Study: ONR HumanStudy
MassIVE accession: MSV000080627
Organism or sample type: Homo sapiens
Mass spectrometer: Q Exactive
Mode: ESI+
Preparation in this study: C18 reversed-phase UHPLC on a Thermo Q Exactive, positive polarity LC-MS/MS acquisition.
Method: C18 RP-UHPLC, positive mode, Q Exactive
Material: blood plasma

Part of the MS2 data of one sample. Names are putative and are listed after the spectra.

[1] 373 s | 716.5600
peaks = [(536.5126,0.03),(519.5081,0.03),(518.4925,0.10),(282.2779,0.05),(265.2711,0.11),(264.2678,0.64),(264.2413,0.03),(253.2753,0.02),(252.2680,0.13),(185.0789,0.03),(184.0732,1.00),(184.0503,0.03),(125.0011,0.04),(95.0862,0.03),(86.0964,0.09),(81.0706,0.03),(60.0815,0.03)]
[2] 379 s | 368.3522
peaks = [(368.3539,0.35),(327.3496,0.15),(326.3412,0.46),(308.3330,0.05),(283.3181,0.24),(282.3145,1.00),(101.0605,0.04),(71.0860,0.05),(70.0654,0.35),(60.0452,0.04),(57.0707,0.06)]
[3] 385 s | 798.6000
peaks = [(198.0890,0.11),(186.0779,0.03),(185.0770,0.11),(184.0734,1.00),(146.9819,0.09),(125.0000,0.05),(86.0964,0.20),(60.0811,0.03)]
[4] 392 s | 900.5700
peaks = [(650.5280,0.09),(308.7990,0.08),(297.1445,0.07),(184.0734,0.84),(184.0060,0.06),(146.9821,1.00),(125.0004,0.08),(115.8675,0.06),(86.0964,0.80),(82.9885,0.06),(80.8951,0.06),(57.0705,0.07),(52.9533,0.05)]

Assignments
1 (716.5600): Lipid: PC O-32:2 (C40H78NO7P, [M+H]+).
Peak formulas, by exact mass: 518.4925 = C34H64NO2+; 282.2779 = C18H36NO+; 264.2678 = C18H34N+; 252.2680 = C17H34N+; 184.0732 = C5H15NO4P+; 86.0964 = C5H12N+
2 (368.3522): Composition C23H46NO2+; not identified further.
Peak formulas, by exact mass: 368.3539 = C23H46NO2+ (precursor); 326.3412 = C21H44NO+; 282.3145 = C19H40N+; 71.0860 = C5H11+; 70.0654 = C4H8N+; 57.0707 = C4H9+
3 (798.6000): Tentative composition C45H85NO8P+.
Peak formulas, by exact mass: 198.0890 = C6H17NO4P+; 184.0734 = C5H15NO4P+; 125.0000 = C2H6O4P+; 86.0964 = C5H12N+
4 (900.5700): Composition C49H84NNaO10P+; not identified further. This ion alone may not settle the call.
Peak formulas, by exact mass: 146.9821 = C2H5NaO4P+; 86.0964 = C5H12N+; 57.0705 = C4H9+
